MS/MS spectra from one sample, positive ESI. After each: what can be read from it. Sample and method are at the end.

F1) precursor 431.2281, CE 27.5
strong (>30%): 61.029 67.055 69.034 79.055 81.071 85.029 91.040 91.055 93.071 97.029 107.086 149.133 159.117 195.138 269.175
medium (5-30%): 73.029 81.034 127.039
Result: Composition C21H35O9+; not identified further.
Peaks: 61.029 C2H5O2+; 67.055 C5H7+; 69.034 C4H5O+; 73.029 C3H5O2+; 79.055 C6H7+; 81.034 C5H5O+; 81.071 C6H9+; 85.029 C4H5O2+; 91.040 C3H7O3+; 91.055 C7H7+; 93.071 C7H9+; 97.029 C5H5O2+; 107.086 C8H11+; 127.039 C6H7O3+; 149.133 C11H17+; 159.117 C12H15+; 195.138 C12H19O2+; 269.175 C15H25O4+

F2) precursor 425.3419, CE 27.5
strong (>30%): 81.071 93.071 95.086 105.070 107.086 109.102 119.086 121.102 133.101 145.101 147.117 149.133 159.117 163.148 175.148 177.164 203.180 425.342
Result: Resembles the [M+H-H2O]+ spectrum of methyl betulonate (C=C(C)C1CCC2(C(=O)OC)CCC3(C)C(CCC4C5(C)CCC(=O)C(C)(C)C5CCC43C)C12, m/z 451.3571); the precursor differs by -C2H2. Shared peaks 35, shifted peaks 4. That gives C29H45O2+.
Peaks: 81.071 C6H9+; 93.071 C7H9+; 95.086 C7H11+; 105.070 C8H9+; 107.086 C8H11+; 109.102 C8H13+; 119.086 C9H11+; 121.102 C9H13+; 133.101 C10H13+; 145.101 C11H13+; 147.117 C11H15+; 149.133 C11H17+; 159.117 C12H15+; 163.148 C12H19+; 175.148 C13H19+; 177.164 C13H21+; 203.180 C15H23+; 425.342 precursor

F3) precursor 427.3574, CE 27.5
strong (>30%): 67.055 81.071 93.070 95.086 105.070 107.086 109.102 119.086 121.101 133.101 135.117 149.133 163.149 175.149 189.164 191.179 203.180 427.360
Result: Level 3: related to the [M+H]+ ion of Allobetulin, CC1(C)CCC23CCC4(C)C(CCC5C6(C)CCC(O)C(C)(C)C6CCC54C)C2C1OC3, with -CH4 (-16.0313 Da). 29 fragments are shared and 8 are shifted. Likely C29H46O2, observed as [M+H]+. Treat the relationship as a lead only.
Peaks: 67.055 C5H7+; 81.071 C6H9+; 93.070 C7H9+; 95.086 C7H11+; 105.070 C8H9+; 107.086 C8H11+; 109.102 C8H13+; 119.086 C9H11+; 121.101 C9H13+; 133.101 C10H13+; 135.117 C10H15+; 149.133 C11H17+; 163.149 C12H19+; 175.149 C13H19+; 189.164 C14H21+; 191.179 C14H23+; 203.180 C15H23+; 427.360 precursor

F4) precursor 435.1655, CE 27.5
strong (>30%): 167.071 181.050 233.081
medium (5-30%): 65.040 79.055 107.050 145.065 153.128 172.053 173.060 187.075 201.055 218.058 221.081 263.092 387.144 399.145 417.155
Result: Likely formula C22H26O9 ([M+H]+, ion C22H27O9+). Class: Furanoid lignans.
Peaks: 65.040 C5H5+; 79.055 C6H7+; 107.050 C7H7O+; 145.065 C10H9O+; 153.128 C10H17O+; 167.071 C9H11O3+; 173.060 C11H9O2+; 181.050 C9H9O4+; 187.075 C12H11O2+; 201.055 C12H9O3+; 221.081 C12H13O4+; 233.081 C13H13O4+; 263.092 C14H15O5+; 387.144 C21H23O7+ (loss of CH4O2); 399.145 C22H23O7+ (loss of 2 H2O); 417.155 C22H25O8+ (loss of H2O)
Candidates for C22H26O9 [M+H]+, with the chance of each: 45% Ciwujiatone, COc1cc(C(=O)C2COC(c3cc(OC)c(O)c(OC)c3)C2CO)cc(OC)c1O; 55% none of these

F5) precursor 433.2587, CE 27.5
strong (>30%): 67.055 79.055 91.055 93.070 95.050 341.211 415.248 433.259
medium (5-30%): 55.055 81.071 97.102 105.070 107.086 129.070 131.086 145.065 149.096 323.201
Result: Composition C25H37O6+; not identified further.
Peaks: 55.055 C4H7+; 67.055 C5H7+; 79.055 C6H7+; 81.071 C6H9+; 91.055 C7H7+; 93.070 C7H9+; 95.050 C6H7O+; 97.102 C7H13+; 105.070 C8H9+; 107.086 C8H11+; 129.070 C10H9+; 131.086 C10H11+; 145.065 C10H9O+; 149.096 C10H13O+; 323.201 C22H27O2+; 341.211 C22H29O3+ (loss of C3H8O3); 415.248 C25H35O5+ (loss of H2O); 433.259 precursor

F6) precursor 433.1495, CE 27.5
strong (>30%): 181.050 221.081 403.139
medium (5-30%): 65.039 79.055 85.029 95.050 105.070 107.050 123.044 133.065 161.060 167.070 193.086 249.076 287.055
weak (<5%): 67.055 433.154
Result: Likely formula C22H24O9 ([M+H]+, ion C22H25O9+).
Peaks: 65.039 C5H5+; 79.055 C6H7+; 85.029 C4H5O2+; 95.050 C6H7O+; 105.070 C8H9+; 107.050 C7H7O+; 123.044 C7H7O2+; 133.065 C9H9O+; 161.060 C10H9O2+; 167.070 C9H11O3+; 181.050 C9H9O4+; 193.086 C11H13O3+; 221.081 C12H13O4+; 249.076 C13H13O5+; 287.055 C15H11O6+; 403.139 C21H23O8+ (loss of CH2O); 433.154 precursor
Candidates for C22H24O9 [M+H]+, with the chance of each: 18% C=C(C(=O)c1cc(OC)c(O)c(OC)c1)C(CO)C(=O)c1cc(OC)c(O)c(OC)c1; 9% COc1cc(C2OC(=O)C3C(c4cc(OC)c(O)c(OC)c4)OCC23)cc(OC)c1O (in silico); 73% none of these

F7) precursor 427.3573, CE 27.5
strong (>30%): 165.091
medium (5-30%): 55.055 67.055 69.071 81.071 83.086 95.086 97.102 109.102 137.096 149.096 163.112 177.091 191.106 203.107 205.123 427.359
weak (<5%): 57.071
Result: Composition C29H47O2+; not identified further.
Peaks: 55.055 C4H7+; 57.071 C4H9+; 67.055 C5H7+; 69.071 C5H9+; 81.071 C6H9+; 83.086 C6H11+; 95.086 C7H11+; 97.102 C7H13+; 109.102 C8H13+; 137.096 C9H13O+; 149.096 C10H13O+; 163.112 C11H15O+; 165.091 C10H13O2+; 177.091 C11H13O2+; 191.106 C12H15O2+; 203.107 C13H15O2+; 205.123 C13H17O2+; 427.359 precursor

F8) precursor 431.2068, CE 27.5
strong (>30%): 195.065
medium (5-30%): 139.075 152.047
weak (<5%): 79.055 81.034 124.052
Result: Ion formula probably C24H31O7+.
Peaks: 79.055 C6H7+; 139.075 C8H11O2+; 195.065 C10H11O4+

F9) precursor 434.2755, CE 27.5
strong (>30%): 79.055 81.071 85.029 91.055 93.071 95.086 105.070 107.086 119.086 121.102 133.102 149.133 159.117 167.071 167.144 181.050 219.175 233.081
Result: Likely formula C21H36O8 ([M+NH4]+, ion C21H40NO8+).
Peaks: 79.055 C6H7+; 81.071 C6H9+; 85.029 C4H5O2+; 91.055 C7H7+; 93.071 C7H9+; 95.086 C7H11+; 105.070 C8H9+; 107.086 C8H11+; 119.086 C9H11+; 121.102 C9H13+; 133.102 C10H13+; 149.133 C11H17+; 159.117 C12H15+; 167.071 C9H11O3+; 167.144 C11H19O+; 181.050 C9H9O4+; 219.175 C15H23O+; 233.081 C13H13O4+

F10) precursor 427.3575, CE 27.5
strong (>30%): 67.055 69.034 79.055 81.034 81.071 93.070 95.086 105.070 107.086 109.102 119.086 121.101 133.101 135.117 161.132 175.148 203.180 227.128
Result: Composition C29H47O2+; not identified further. Class: Prenol lipids.
Peaks: 67.055 C5H7+; 69.034 C4H5O+; 79.055 C6H7+; 81.034 C5H5O+; 81.071 C6H9+; 93.070 C7H9+; 95.086 C7H11+; 105.070 C8H9+; 107.086 C8H11+; 109.102 C8H13+; 119.086 C9H11+; 121.101 C9H13+; 133.101 C10H13+; 135.117 C10H15+; 161.132 C12H17+; 175.148 C13H19+; 203.180 C15H23+

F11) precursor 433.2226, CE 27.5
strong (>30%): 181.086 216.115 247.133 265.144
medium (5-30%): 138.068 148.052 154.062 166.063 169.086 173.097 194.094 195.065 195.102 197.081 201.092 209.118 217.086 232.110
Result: Putatively 3,4-dimethyl-2,5-bis(3,4,5-trimethoxyphenyl)oxolane (C24H32O7, [M+H]+): COc1cc(C2OC(c3cc(OC)c(OC)c(OC)c3)C(C)C2C)cc(OC)c1OC.
Peaks: 138.068 C8H10O2+•; 154.062 C8H10O3+•; 166.063 C9H10O3+•; 169.086 C9H13O3+ (piece *c1cc(OC)c(OC)c(OC)c1); 173.097 C12H13O+; 181.086 C10H13O3+; 195.065 C10H11O4+; 195.102 C11H15O3+; 197.081 C10H13O4+; 201.092 C13H13O2+; 209.118 C12H17O3+; 216.115 C14H16O2+•; 217.086 C13H13O3+; 232.110 C14H16O3+•; 247.133 C15H19O3+; 265.144 C15H21O4+ (piece *C1OC(c2cc(OC)c(OC)c(OC)c2)C(C)C1C)

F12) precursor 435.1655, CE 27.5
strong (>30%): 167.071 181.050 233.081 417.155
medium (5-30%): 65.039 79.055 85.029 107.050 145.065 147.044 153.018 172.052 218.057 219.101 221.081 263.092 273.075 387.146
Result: Likely formula C22H26O9 ([M+H]+, ion C22H27O9+). Class: Furanoid lignans.
Peaks: 65.039 C5H5+; 79.055 C6H7+; 85.029 C4H5O2+; 107.050 C7H7O+; 145.065 C10H9O+; 147.044 C9H7O2+; 153.018 C7H5O4+; 167.071 C9H11O3+; 172.052 C11H8O2+•; 181.050 C9H9O4+; 221.081 C12H13O4+; 233.081 C13H13O4+; 263.092 C14H15O5+; 387.146 C21H23O7+ (loss of CH4O2); 417.155 C22H25O8+ (loss of H2O)
Candidates for C22H26O9 [M+H]+, with the chance of each: 45% Ciwujiatone, COc1cc(C(=O)C2COC(c3cc(OC)c(O)c(OC)c3)C2CO)cc(OC)c1O; 55% none of these

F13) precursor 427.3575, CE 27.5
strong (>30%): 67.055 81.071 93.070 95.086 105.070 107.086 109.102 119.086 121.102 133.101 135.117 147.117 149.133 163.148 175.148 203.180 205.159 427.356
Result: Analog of Allobetulin (CC1(C)CCC23CCC4(C)C(CCC5C6(C)CCC(O)C(C)(C)C6CCC54C)C2C1OC3); mass difference -16.0313, -CH4. (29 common, 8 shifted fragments) That gives C29H46O2 ([M+H]+). The formula is firmer than the structure.
Peaks: 67.055 C5H7+; 81.071 C6H9+; 93.070 C7H9+; 95.086 C7H11+; 105.070 C8H9+; 107.086 C8H11+; 109.102 C8H13+; 119.086 C9H11+; 121.102 C9H13+; 133.101 C10H13+; 135.117 C10H15+; 147.117 C11H15+; 149.133 C11H17+; 163.148 C12H19+; 175.148 C13H19+; 203.180 C15H23+; 205.159 C14H21O+; 427.356 precursor

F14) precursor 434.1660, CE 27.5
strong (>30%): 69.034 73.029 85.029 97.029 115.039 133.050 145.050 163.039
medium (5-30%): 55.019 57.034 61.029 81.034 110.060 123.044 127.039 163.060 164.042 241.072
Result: Likely formula C18H24O11 ([M+NH4]+, ion C18H28NO11+). Class: Organooxygen compounds.
Peaks: 55.019 C3H3O+; 57.034 C3H5O+; 61.029 C2H5O2+; 69.034 C4H5O+; 73.029 C3H5O2+; 81.034 C5H5O+; 85.029 C4H5O2+; 97.029 C5H5O2+; 115.039 C5H7O3+; 123.044 C7H7O2+; 127.039 C6H7O3+; 133.050 C5H9O4+; 145.050 C6H9O4+; 163.039 C9H7O3+; 163.060 C6H11O5+; 241.072 C11H13O6+
Candidates for C18H24O11 [M+NH4]+, with the chance of each: 49% O=C(OC1OC(COC2OCC(O)C(O)C2O)C(O)C(O)C1O)c1ccccc1; 7% Paeonicluside, O=Cc1ccccc1OC1OC(COC2OCC(O)C(O)C2O)C(O)C(O)C1O; 44% none of these

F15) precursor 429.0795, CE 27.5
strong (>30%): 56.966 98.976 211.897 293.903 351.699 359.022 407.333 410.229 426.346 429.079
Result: No confident match or formula.

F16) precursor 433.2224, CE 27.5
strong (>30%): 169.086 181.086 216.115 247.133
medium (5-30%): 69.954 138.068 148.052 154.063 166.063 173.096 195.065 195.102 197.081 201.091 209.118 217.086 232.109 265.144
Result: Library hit: 3,4-dimethyl-2,5-bis(3,4,5-trimethoxyphenyl)oxolane; C24H32O7; [M+H]+; c1(OC)c(OC)cc(C2OC(c3cc(OC)c(OC)c(OC)c3)C(C)C2C)cc1OC.
Peaks: 138.068 C8H10O2+•; 154.063 C8H10O3+•; 166.063 C9H10O3+•; 169.086 C9H13O3+ (piece *c1cc(OC)c(OC)c(OC)c1); 173.096 C12H13O+; 181.086 C10H13O3+; 195.065 C10H11O4+; 195.102 C11H15O3+; 197.081 C10H13O4+; 201.091 C13H13O2+; 209.118 C12H17O3+; 216.115 C14H16O2+•; 217.086 C13H13O3+; 232.109 C14H16O3+•; 247.133 C15H19O3+; 265.144 C15H21O4+ (piece *C1OC(c2cc(OC)c(OC)c(OC)c2)C(C)C1C)

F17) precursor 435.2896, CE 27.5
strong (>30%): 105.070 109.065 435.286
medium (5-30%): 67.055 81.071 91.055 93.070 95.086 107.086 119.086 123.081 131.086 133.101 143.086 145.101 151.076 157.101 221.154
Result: Ion formula probably C29H39O3+.
Peaks: 67.055 C5H7+; 81.071 C6H9+; 91.055 C7H7+; 93.070 C7H9+; 95.086 C7H11+; 105.070 C8H9+; 107.086 C8H11+; 109.065 C7H9O+; 119.086 C9H11+; 123.081 C8H11O+; 131.086 C10H11+; 133.101 C10H13+; 143.086 C11H11+; 145.101 C11H13+; 151.076 C9H11O2+; 157.101 C12H13+; 221.154 C14H21O2+; 435.286 precursor

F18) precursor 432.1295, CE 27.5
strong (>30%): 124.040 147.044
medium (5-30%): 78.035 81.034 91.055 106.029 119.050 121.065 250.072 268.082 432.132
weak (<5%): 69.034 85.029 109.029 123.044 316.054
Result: Likely formula C21H21NO9 ([M+H]+, ion C21H22NO9+).
Peaks: 78.035 C5H4N+; 81.034 C5H5O+; 91.055 C7H7+; 106.029 C6H4NO+; 119.050 C8H7O+; 121.065 C8H9O+; 123.044 C7H7O2+; 124.040 C6H6NO2+; 147.044 C9H7O2+; 250.072 C12H12NO5+; 268.082 C12H14NO6+; 432.132 precursor
Candidates for C21H21NO9 [M+H]+, with the chance of each: 15% O=C(C=Cc1ccc(O)cc1)OC1OC(COC(=O)c2cccnc2)C(O)C(O)C1O (in silico); 4% O=C(C=Cc1ccc(O)cc1)OCC1OC(OC(=O)c2cccnc2)C(O)C(O)C1O (in silico); 81% none of these

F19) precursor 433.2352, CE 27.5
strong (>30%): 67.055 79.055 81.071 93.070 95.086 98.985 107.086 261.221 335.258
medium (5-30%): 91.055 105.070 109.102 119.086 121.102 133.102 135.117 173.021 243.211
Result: Likely formula C21H37O7P ([M+H]+, ion C21H38O7P+).
Peaks: 67.055 C5H7+; 79.055 C6H7+; 81.071 C6H9+; 91.055 C7H7+; 93.070 C7H9+; 95.086 C7H11+; 98.985 H4O4P+; 105.070 C8H9+; 107.086 C8H11+; 109.102 C8H13+; 119.086 C9H11+; 121.102 C9H13+; 133.102 C10H13+; 135.117 C10H15+; 173.021 C3H10O6P+; 243.211 C18H27+; 261.221 C18H29O+; 335.258 C21H35O3+ (loss of H3PO4)

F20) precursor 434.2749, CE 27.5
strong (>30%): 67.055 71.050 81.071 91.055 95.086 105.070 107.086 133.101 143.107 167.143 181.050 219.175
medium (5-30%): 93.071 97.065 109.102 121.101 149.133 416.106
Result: Likely formula C21H36O8 ([M+NH4]+, ion C21H40NO8+).
Peaks: 67.055 C5H7+; 71.050 C4H7O+; 81.071 C6H9+; 91.055 C7H7+; 93.071 C7H9+; 95.086 C7H11+; 97.065 C6H9O+; 105.070 C8H9+; 107.086 C8H11+; 109.102 C8H13+; 121.101 C9H13+; 133.101 C10H13+; 143.107 C8H15O2+; 149.133 C11H17+; 167.143 C11H19O+; 181.050 C9H9O4+; 219.175 C15H23O+

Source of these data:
Species named by the depositors: Nyssa sinensis
Instrument: Q Exactive
Study: Reference metabolome of Nyssa sinensis, several tissues, redundant spectra removed
